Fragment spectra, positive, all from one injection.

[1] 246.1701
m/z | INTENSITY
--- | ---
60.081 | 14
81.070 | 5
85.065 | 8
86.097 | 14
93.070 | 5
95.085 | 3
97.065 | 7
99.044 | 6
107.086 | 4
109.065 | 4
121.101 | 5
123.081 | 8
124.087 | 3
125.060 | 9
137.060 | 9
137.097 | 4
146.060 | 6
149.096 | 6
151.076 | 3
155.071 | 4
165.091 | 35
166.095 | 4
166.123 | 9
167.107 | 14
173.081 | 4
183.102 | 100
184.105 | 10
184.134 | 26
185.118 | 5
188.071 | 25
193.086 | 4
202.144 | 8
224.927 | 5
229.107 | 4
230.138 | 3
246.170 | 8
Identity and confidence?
Composition C12H24NO4+; not identified further. It comes off at 1.7 min.
Peaks:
  81.070: C6H9+ (loss of C6H15NO4)
  85.065: C5H9O+ (loss of C7H15NO3)
  93.070: C7H9+ (loss of C5H15NO4)
  97.065: C6H9O+ (loss of C6H15NO3)
  99.044: C5H7O2+ (loss of C7H17NO2)
  109.065: C7H9O+ (loss of C5H15NO3)
  121.101: C9H13+ (loss of C3H11NO4)
  123.081: C8H11O+ (loss of C4H13NO3)
  125.060: C7H9O2+ (loss of C5H15NO2)
  137.097: C9H13O+ (loss of C3H11NO3)
  149.096: C10H13O+ (loss of C2H11NO3)
  165.091: C10H13O2+ (loss of C2H11NO2)
  166.123: C10H16NO+ (loss of C2H8O3)
  167.107: C10H15O2+ (loss of C2H9NO2)
  173.081: C8H13O4+ (loss of C4H11N)
  183.102: C10H15O3+ (loss of C2H9NO)
  184.134: C10H18NO2+ (loss of C2H6O2)
  185.118: C10H17O3+ (loss of C2H7NO)
  202.144: C10H20NO3+ (loss of C2H4O)
  246.170: C12H24NO4+ (precursor)

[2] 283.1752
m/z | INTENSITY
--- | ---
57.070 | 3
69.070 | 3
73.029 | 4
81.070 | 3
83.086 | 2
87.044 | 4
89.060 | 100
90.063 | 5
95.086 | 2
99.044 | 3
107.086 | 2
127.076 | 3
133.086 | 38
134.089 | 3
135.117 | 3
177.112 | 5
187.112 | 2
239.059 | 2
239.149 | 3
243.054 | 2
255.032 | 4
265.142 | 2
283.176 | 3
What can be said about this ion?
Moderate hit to Hexaethylene glycol, OCCOCCOCCOCCOCCOCCO; C12H26O7 as [M+H]+. The formula is firmer than the structure. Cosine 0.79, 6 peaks. It comes off at 1.8 min.
Peaks:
  87.044: C4H7O2+ (loss of C8H20O5)
  89.060: C4H9O2+ (loss of C8H18O5)
  133.086: C6H13O3+ (loss of C6H14O4)
  177.112: C8H17O4+ (loss of C4H10O3)
  239.149: C10H23O6+ (loss of C2H4O)
  283.176: C12H27O7+ (precursor)

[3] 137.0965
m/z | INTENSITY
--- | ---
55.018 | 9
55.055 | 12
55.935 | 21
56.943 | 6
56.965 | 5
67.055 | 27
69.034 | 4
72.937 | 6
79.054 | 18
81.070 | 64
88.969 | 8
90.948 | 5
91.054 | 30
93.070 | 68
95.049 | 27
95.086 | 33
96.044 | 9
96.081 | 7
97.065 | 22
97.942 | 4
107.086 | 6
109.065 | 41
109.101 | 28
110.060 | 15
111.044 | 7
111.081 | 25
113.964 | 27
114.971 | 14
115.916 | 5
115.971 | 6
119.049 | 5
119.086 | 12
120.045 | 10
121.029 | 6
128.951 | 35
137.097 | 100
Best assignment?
Composition C9H13O+; not identified further. It comes off at 1.8 min.
Peaks:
  55.018: C3H3O+ (loss of C6H10)
  55.055: C4H7+ (loss of C5H6O)
  67.055: C5H7+ (loss of C4H6O)
  69.034: C4H5O+ (loss of C5H8)
  79.054: C6H7+ (loss of C3H6O)
  81.070: C6H9+ (loss of C3H4O)
  91.054: C7H7+ (loss of C2H6O)
  93.070: C7H9+ (loss of C2H4O)
  95.049: C6H7O+ (loss of C3H6)
  95.086: C7H11+ (loss of C2H2O)
  97.065: C6H9O+ (loss of C3H4)
  107.086: C8H11+ (loss of CH2O)
  109.065: C7H9O+ (loss of C2H4)
  109.101: C8H13+ (loss of CO)
  111.081: C7H11O+ (loss of C2H2)
  119.086: C9H11+ (loss of H2O)
  137.097: C9H13O+ (precursor)

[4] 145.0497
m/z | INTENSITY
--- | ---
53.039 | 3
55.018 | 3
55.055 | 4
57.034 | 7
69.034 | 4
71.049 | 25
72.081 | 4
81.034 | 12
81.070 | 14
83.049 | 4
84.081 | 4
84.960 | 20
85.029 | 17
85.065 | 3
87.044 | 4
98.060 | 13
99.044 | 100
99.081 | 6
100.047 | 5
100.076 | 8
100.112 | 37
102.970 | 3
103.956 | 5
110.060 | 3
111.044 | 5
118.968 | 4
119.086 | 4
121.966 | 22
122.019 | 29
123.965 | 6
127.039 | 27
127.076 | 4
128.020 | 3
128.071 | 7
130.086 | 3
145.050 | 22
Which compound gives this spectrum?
Composition C6H9O4+; not identified further. It comes off at 1.8 min.
Peaks:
  57.034: C3H5O+ (loss of C3H4O3)
  71.049: C4H7O+ (loss of C2H2O3)
  81.034: C5H5O+ (loss of CH2O2 + H2O)
  83.049: C5H7O+ (loss of CH2O3)
  85.029: C4H5O2+ (loss of C2H4O2)
  99.044: C5H7O2+ (loss of CH2O2)
  127.039: C6H7O3+ (loss of H2O)
  145.050: C6H9O4+ (precursor)

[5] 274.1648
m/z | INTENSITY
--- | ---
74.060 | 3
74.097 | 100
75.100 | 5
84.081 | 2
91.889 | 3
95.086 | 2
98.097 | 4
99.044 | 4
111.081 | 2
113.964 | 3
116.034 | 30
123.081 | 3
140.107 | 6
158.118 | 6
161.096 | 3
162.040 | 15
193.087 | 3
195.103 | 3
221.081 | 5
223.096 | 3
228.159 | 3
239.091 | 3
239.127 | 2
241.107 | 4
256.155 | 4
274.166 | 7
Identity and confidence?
Composition C13H24NO5+; not identified further. Likely class: Carboxylic acids and derivatives. It comes off at 1.8 min.
Peaks:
  74.097: C4H12N+
  99.044: C5H7O2+ (loss of C8H17NO3)
  116.034: C4H6NO3+ (loss of C9H18O2)
  140.107: C8H14NO+ (loss of C5H10O4)
  158.118: C8H16NO2+ (loss of C5H8O3)
  162.040: C5H8NO5+ (loss of C8H16)
  274.166: C13H24NO5+ (precursor)

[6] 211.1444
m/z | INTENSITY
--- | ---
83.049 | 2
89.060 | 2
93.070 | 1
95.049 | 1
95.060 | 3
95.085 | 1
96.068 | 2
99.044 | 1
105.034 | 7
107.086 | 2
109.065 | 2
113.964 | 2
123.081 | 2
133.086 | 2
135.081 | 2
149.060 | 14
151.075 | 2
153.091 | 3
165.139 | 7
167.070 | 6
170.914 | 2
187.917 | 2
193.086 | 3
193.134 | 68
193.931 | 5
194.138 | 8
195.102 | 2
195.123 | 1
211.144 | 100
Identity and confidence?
Composition C11H19N2O2+; not identified further. It comes off at 1.8 min.
Peaks:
  105.034: C7H5O+ (loss of C4H14N2O)
  165.139: C10H17N2+ (loss of CH2O2)
  193.134: C11H17N2O+ (loss of H2O)
  211.144: C11H19N2O2+ (precursor)

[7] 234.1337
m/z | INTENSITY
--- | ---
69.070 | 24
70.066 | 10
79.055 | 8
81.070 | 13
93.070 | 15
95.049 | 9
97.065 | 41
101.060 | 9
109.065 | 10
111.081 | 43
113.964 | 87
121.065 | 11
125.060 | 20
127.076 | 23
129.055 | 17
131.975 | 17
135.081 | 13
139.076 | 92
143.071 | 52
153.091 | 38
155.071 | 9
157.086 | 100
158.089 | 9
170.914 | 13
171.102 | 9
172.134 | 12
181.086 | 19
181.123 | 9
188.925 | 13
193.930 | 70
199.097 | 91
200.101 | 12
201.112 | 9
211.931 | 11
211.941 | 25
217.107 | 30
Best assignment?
Likely formula C10H16O5 ([M+NH4]+, ion C10H20NO5+). It comes off at 2.0 min.
Peaks:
  69.070: C5H9+ (loss of C5H11NO5)
  79.055: C6H7+ (loss of C4H13NO5)
  81.070: C6H9+ (loss of C4H11NO5)
  93.070: C7H9+ (loss of C3H11NO5)
  95.049: C6H7O+ (loss of C4H13NO4)
  97.065: C6H9O+ (loss of C4H11NO4)
  101.060: C5H9O2+ (loss of C5H11NO3)
  109.065: C7H9O+ (loss of C3H11NO4)
  111.081: C7H11O+ (loss of C3H9NO4)
  121.065: C8H9O+ (loss of C2H11NO4)
  125.060: C7H9O2+ (loss of C3H11NO3)
  127.076: C7H11O2+ (loss of C3H9NO3)
  129.055: C6H9O3+ (loss of C4H11NO2)
  135.081: C9H11O+ (loss of CH9NO4)
  139.076: C8H11O2+ (loss of C2H9NO3)
  143.071: C7H11O3+ (loss of C3H9NO2)
  153.091: C9H13O2+ (loss of CH7NO3)
  155.071: C8H11O3+ (loss of C2H9NO2)
  157.086: C8H13O3+ (loss of C2H7NO2)
  171.102: C9H15O3+ (loss of CH5NO2)
  172.134: C9H18NO2+ (loss of CH2O3)
  181.086: C10H13O3+ (loss of 2 H2O + NH3)
  199.097: C10H15O4+ (loss of H2O + NH3)
  217.107: C10H17O5+ (loss of NH3)

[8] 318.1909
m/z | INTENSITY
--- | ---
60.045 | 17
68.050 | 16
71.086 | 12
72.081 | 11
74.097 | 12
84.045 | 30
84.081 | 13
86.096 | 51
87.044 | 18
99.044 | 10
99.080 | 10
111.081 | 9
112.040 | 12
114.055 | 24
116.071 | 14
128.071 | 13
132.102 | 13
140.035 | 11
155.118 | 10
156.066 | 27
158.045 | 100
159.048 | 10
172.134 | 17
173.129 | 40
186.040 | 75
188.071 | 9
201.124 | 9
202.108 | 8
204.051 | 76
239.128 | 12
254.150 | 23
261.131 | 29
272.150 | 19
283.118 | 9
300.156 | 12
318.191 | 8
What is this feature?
Composition C15H28NO6+; not identified further. Another ion of the same compound would help confirm this. It comes off at 2.0 min.
Peaks:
  60.045: C2H6NO+
  68.050: C4H6N+
  71.086: C5H11+
  72.081: C4H10N+
  74.097: C4H12N+
  84.045: C4H6NO+
  84.081: C5H10N+
  86.096: C5H12N+
  87.044: C4H7O2+
  99.044: C5H7O2+
  99.080: C6H11O+
  111.081: C7H11O+
  112.040: C5H6NO2+
  114.055: C5H8NO2+
  116.071: C5H10NO2+
  128.071: C6H10NO2+ (loss of C9H18O4)
  132.102: C6H14NO2+ (loss of C9H14O4)
  140.035: C6H6NO3+ (loss of C9H22O3)
  156.066: C7H10NO3+ (loss of C8H18O3)
  158.045: C6H8NO4+ (loss of C9H20O2)
  172.134: C9H18NO2+ (loss of C6H10O4)
  202.108: C9H16NO4+ (loss of C6H12O2)
  204.051: C7H10NO6+ (loss of C8H18)
  239.128: C13H19O4+ (loss of C2H9NO2)
  272.150: C13H22NO5+ (loss of C2H6O)
  318.191: C15H28NO6+ (precursor)

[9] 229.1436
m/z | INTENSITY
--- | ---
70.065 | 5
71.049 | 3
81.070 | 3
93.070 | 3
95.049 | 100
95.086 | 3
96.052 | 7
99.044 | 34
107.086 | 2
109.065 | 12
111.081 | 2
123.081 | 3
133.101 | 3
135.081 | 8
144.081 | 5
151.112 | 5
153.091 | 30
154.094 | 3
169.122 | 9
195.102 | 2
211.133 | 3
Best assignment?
Likely formula C12H20O4 ([M+H]+, ion C12H21O4+). It comes off at 2.1 min.
Peaks:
  95.049: C6H7O+ (loss of C6H14O3)
  99.044: C5H7O2+ (loss of C7H14O2)
  109.065: C7H9O+ (loss of C5H12O3)
  135.081: C9H11O+ (loss of C3H10O3)
  151.112: C10H15O+ (loss of C2H6O3)
  153.091: C9H13O2+ (loss of C3H8O2)
  169.122: C10H17O2+ (loss of C2H4O2)

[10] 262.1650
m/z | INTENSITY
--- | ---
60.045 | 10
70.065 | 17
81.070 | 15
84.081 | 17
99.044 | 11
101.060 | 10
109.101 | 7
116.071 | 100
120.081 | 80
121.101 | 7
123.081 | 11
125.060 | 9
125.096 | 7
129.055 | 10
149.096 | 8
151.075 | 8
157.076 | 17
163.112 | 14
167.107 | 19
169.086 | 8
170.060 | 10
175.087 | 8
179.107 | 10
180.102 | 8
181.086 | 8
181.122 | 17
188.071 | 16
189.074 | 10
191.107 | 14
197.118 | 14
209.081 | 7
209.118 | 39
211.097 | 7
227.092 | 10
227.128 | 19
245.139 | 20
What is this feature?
Composition C12H24NO5+; not identified further. It comes off at 2.1 min.
Peaks:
  81.070: C6H9+ (loss of C6H15NO5)
  99.044: C5H7O2+ (loss of C7H17NO3)
  101.060: C5H9O2+ (loss of C7H15NO3)
  109.101: C8H13+ (loss of C4H11NO5)
  121.101: C9H13+ (loss of C3H11NO5)
  123.081: C8H11O+ (loss of C4H13NO4)
  125.060: C7H9O2+ (loss of C5H15NO3)
  125.096: C8H13O+ (loss of C4H11NO4)
  129.055: C6H9O3+ (loss of C6H15NO2)
  149.096: C10H13O+ (loss of C2H11NO4)
  151.075: C9H11O2+ (loss of C3H13NO3)
  163.112: C11H15O+ (loss of CH9NO4)
  167.107: C10H15O2+ (loss of C2H9NO3)
  169.086: C9H13O3+ (loss of C3H11NO2)
  179.107: C11H15O2+ (loss of CH9NO3)
  180.102: C10H14NO2+ (loss of C2H10O3)
  181.086: C10H13O3+ (loss of C2H11NO2)
  181.122: C11H17O2+ (loss of CH7NO3)
  191.107: C12H15O2+ (loss of H9NO3)
  197.118: C11H17O3+ (loss of CH7NO2)
  209.118: C12H17O3+ (loss of 2 H2O + NH3)
  227.128: C12H19O4+ (loss of H2O + NH3)
  245.139: C12H21O5+ (loss of NH3)

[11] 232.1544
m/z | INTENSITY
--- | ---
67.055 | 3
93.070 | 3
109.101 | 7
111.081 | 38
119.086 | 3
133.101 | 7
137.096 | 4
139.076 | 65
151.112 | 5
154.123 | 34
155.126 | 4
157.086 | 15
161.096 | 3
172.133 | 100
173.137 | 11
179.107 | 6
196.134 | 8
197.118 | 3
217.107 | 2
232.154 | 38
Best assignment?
Composition C11H22NO4+; not identified further. It comes off at 2.2 min.
Peaks:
  109.101: C8H13+ (loss of C3H9NO4)
  111.081: C7H11O+ (loss of C4H11NO3)
  133.101: C10H13+ (loss of CH9NO4)
  139.076: C8H11O2+ (loss of C3H11NO2)
  151.112: C10H15O+ (loss of CH7NO3)
  154.123: C9H16NO+ (loss of C2H6O3)
  157.086: C8H13O3+ (loss of C3H9NO)
  172.133: C9H18NO2+ (loss of C2H4O2)
  179.107: C11H15O2+ (loss of 2 H2O + NH3)
  196.134: C11H18NO2+ (loss of 2 H2O)
  232.154: C11H22NO4+ (precursor)

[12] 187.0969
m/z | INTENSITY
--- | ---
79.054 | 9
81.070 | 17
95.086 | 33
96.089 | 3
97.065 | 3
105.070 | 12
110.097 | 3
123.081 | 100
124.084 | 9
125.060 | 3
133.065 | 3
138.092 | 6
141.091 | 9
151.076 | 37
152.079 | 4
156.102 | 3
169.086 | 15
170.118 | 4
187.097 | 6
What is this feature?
Likely formula C9H14O4 ([M+H]+, ion C9H15O4+). It comes off at 2.2 min.
Peaks:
  79.054: C6H7+ (loss of C3H8O4)
  81.070: C6H9+ (loss of C3H6O4)
  95.086: C7H11+ (loss of C2H4O4)
  105.070: C8H9+ (loss of CH6O4)
  123.081: C8H11O+ (loss of CH2O2 + H2O)
  141.091: C8H13O2+ (loss of CH2O2)
  151.076: C9H11O2+ (loss of 2 H2O)
  169.086: C9H13O3+ (loss of H2O)
  187.097: C9H15O4+ (precursor)

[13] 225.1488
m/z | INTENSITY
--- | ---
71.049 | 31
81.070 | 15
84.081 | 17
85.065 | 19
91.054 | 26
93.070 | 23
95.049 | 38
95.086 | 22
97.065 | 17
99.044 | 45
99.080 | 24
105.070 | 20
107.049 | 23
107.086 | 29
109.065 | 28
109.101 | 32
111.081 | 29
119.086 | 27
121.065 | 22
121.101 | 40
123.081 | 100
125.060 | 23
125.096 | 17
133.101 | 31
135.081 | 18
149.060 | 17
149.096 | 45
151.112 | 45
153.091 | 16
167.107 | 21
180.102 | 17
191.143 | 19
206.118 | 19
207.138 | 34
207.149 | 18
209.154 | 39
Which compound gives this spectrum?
The ion is best explained as C13H21O3+. It comes off at 2.2 min.
Peaks:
  71.049: C4H7O+ (loss of C9H14O2)
  81.070: C6H9+ (loss of C7H12O3)
  85.065: C5H9O+ (loss of C8H12O2)
  91.054: C7H7+ (loss of C6H14O3)
  93.070: C7H9+ (loss of C6H12O3)
  95.049: C6H7O+ (loss of C7H14O2)
  95.086: C7H11+ (loss of C6H10O3)
  97.065: C6H9O+ (loss of C7H12O2)
  99.044: C5H7O2+ (loss of C8H14O)
  99.080: C6H11O+ (loss of C7H10O2)
  105.070: C8H9+ (loss of C5H12O3)
  107.049: C7H7O+ (loss of C6H14O2)
  107.086: C8H11+ (loss of C5H10O3)
  109.065: C7H9O+ (loss of C6H12O2)
  109.101: C8H13+ (loss of C5H8O3)
  111.081: C7H11O+ (loss of C6H10O2)
  119.086: C9H11+ (loss of C4H10O3)
  121.065: C8H9O+ (loss of C5H12O2)
  121.101: C9H13+ (loss of C4H8O3)
  123.081: C8H11O+ (loss of C5H10O2)
  125.060: C7H9O2+ (loss of C6H12O)
  125.096: C8H13O+ (loss of C5H8O2)
  133.101: C10H13+ (loss of C3H8O3)
  135.081: C9H11O+ (loss of C4H10O2)
  149.096: C10H13O+ (loss of C3H8O2)
  151.112: C10H15O+ (loss of C3H6O2)
  153.091: C9H13O2+ (loss of C4H8O)
  167.107: C10H15O2+ (loss of C3H6O)
  207.138: C13H19O2+ (loss of H2O)

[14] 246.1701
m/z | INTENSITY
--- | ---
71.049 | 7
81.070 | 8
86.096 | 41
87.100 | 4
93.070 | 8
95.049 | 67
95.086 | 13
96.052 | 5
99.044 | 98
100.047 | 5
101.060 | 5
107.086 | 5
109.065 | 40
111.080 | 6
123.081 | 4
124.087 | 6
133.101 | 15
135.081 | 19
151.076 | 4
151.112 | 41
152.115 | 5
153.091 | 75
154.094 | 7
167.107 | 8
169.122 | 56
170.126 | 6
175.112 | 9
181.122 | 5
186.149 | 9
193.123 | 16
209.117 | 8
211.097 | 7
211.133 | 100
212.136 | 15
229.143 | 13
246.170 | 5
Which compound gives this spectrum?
Composition C12H24NO4+; not identified further. It comes off at 2.3 min.
Peaks:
  71.049: C4H7O+ (loss of C8H17NO3)
  81.070: C6H9+ (loss of C6H15NO4)
  93.070: C7H9+ (loss of C5H15NO4)
  95.049: C6H7O+ (loss of C6H17NO3)
  95.086: C7H11+ (loss of C5H13NO4)
  99.044: C5H7O2+ (loss of C7H17NO2)
  101.060: C5H9O2+ (loss of C7H15NO2)
  107.086: C8H11+ (loss of C4H13NO4)
  109.065: C7H9O+ (loss of C5H15NO3)
  111.080: C7H11O+ (loss of C5H13NO3)
  123.081: C8H11O+ (loss of C4H13NO3)
  133.101: C10H13+ (loss of C2H11NO4)
  135.081: C9H11O+ (loss of C3H13NO3)
  151.076: C9H11O2+ (loss of C3H13NO2)
  151.112: C10H15O+ (loss of C2H9NO3)
  153.091: C9H13O2+ (loss of C3H11NO2)
  167.107: C10H15O2+ (loss of C2H9NO2)
  169.122: C10H17O2+ (loss of C2H7NO2)
  175.112: C12H15O+ (loss of H9NO3)
  181.122: C11H17O2+ (loss of CH7NO2)
  186.149: C10H20NO2+ (loss of C2H4O2)
  193.123: C12H17O2+ (loss of 2 H2O + NH3)
  211.133: C12H19O3+ (loss of H2O + NH3)
  229.143: C12H21O4+ (loss of NH3)
  246.170: C12H24NO4+ (precursor)

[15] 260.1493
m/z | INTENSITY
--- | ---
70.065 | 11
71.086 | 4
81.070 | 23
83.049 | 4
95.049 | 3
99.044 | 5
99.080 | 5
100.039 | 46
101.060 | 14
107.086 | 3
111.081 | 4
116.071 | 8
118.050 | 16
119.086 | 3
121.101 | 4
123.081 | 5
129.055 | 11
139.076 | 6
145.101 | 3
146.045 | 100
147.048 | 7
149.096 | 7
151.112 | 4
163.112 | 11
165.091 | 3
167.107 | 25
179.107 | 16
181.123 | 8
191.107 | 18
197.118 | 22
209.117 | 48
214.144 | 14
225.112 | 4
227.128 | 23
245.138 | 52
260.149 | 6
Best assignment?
Likely formula C12H21NO5 ([M+H]+, ion C12H22NO5+). It comes off at 2.3 min.
Peaks:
  70.065: C4H8N+ (loss of C8H14O5)
  71.086: C5H11+ (loss of C7H11NO5)
  81.070: C6H9+ (loss of C6H13NO5)
  99.044: C5H7O2+ (loss of C7H15NO3)
  99.080: C6H11O+ (loss of C6H11NO4)
  100.039: C4H6NO2+ (loss of C8H16O3)
  101.060: C5H9O2+ (loss of C7H13NO3)
  111.081: C7H11O+ (loss of C5H11NO4)
  116.071: C5H10NO2+ (loss of C7H12O3)
  118.050: C4H8NO3+ (loss of C8H14O2)
  123.081: C8H11O+ (loss of C4H11NO4)
  129.055: C6H9O3+ (loss of C6H13NO2)
  139.076: C8H11O2+ (loss of C4H11NO3)
  146.045: C5H8NO4+ (loss of C7H14O)
  149.096: C10H13O+ (loss of C2H9NO4)
  151.112: C10H15O+ (loss of C2H7NO4)
  163.112: C11H15O+ (loss of CH7NO4)
  167.107: C10H15O2+ (loss of C2H7NO3)
  179.107: C11H15O2+ (loss of CH7NO3)
  181.123: C11H17O2+ (loss of CH5NO3)
  197.118: C11H17O3+ (loss of CH5NO2)
  214.144: C11H20NO3+ (loss of CH2O2)
  260.149: C12H22NO5+ (precursor)

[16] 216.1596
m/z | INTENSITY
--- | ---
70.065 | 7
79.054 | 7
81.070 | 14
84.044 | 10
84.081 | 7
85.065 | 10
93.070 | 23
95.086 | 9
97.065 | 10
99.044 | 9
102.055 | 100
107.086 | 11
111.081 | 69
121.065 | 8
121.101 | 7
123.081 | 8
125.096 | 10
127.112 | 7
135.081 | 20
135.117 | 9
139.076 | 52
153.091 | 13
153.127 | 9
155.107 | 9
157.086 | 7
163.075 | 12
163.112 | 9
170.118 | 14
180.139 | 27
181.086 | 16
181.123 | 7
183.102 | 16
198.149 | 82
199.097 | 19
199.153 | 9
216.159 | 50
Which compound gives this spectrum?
Likely formula C11H21NO3 ([M+H]+, ion C11H22NO3+). It comes off at 2.3 min.
Peaks:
  70.065: C4H8N+ (loss of C7H14O3)
  79.054: C6H7+ (loss of C5H15NO3)
  81.070: C6H9+ (loss of C5H13NO3)
  84.044: C4H6NO+ (loss of C7H16O2)
  84.081: C5H10N+ (loss of C6H12O3)
  85.065: C5H9O+ (loss of C6H13NO2)
  93.070: C7H9+ (loss of C4H13NO3)
  95.086: C7H11+ (loss of C4H11NO3)
  97.065: C6H9O+ (loss of C5H13NO2)
  99.044: C5H7O2+ (loss of C6H15NO)
  102.055: C4H8NO2+ (loss of C7H14O)
  107.086: C8H11+ (loss of C3H11NO3)
  111.081: C7H11O+ (loss of C4H11NO2)
  121.065: C8H9O+ (loss of C3H13NO2)
  121.101: C9H13+ (loss of C2H9NO3)
  123.081: C8H11O+ (loss of C3H11NO2)
  125.096: C8H13O+ (loss of C3H9NO2)
  127.112: C8H15O+ (loss of C3H7NO2)
  135.081: C9H11O+ (loss of C2H11NO2)
  135.117: C10H15+ (loss of CH7NO3)
  139.076: C8H11O2+ (loss of C3H11NO)
  153.091: C9H13O2+ (loss of C2H9NO)
  153.127: C10H17O+ (loss of CH5NO2)
  155.107: C9H15O2+ (loss of C2H7NO)
  157.086: C8H13O3+ (loss of C3H9N)
  163.112: C11H15O+ (loss of 2 H2O + NH3)
  170.118: C9H16NO2+ (loss of C2H6O)
  180.139: C11H18NO+ (loss of 2 H2O)
  181.123: C11H17O2+ (loss of H2O + NH3)
  198.149: C11H20NO2+ (loss of H2O)
  216.159: C11H22NO3+ (precursor)

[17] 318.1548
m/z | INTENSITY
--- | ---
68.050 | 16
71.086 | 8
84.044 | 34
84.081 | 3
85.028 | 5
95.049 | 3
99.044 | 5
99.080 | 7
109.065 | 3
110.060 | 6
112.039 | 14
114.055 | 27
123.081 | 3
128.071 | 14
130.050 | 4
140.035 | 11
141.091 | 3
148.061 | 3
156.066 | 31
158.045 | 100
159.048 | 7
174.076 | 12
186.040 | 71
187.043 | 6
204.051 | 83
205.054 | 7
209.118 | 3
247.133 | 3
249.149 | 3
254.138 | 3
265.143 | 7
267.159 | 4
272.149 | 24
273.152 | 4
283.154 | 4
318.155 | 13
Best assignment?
Likely formula C14H23NO7 ([M+H]+, ion C14H24NO7+). It comes off at 2.4 min.
Peaks:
  68.050: C4H6N+
  71.086: C5H11+
  84.044: C4H6NO+
  85.028: C4H5O2+
  99.044: C5H7O2+
  99.080: C6H11O+
  110.060: C6H8NO+
  112.039: C5H6NO2+
  114.055: C5H8NO2+
  128.071: C6H10NO2+ (loss of C8H14O5)
  130.050: C5H8NO3+ (loss of C9H16O4)
  140.035: C6H6NO3+ (loss of C8H18O4)
  156.066: C7H10NO3+ (loss of C7H14O4)
  158.045: C6H8NO4+ (loss of C8H16O3)
  174.076: C7H12NO4+ (loss of C7H12O3)
  186.040: C7H8NO5+ (loss of C7H16O2)
  204.051: C7H10NO6+ (loss of C7H14O)
  272.149: C13H22NO5+ (loss of CH2O2)
  318.155: C14H24NO7+ (precursor)

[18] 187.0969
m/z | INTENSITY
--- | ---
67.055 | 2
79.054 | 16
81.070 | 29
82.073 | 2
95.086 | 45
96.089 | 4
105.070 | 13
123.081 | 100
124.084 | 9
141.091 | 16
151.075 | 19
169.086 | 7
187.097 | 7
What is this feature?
Composition C9H15O4+; not identified further. It comes off at 2.4 min.
Peaks:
  79.054: C6H7+ (loss of C3H8O4)
  81.070: C6H9+ (loss of C3H6O4)
  95.086: C7H11+ (loss of C2H4O4)
  105.070: C8H9+ (loss of CH6O4)
  123.081: C8H11O+ (loss of CH2O2 + H2O)
  141.091: C8H13O2+ (loss of CH2O2)
  151.075: C9H11O2+ (loss of 2 H2O)
  169.086: C9H13O3+ (loss of H2O)
  187.097: C9H15O4+ (precursor)

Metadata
Species: Homo sapiens
MS platform: Q Exactive
Study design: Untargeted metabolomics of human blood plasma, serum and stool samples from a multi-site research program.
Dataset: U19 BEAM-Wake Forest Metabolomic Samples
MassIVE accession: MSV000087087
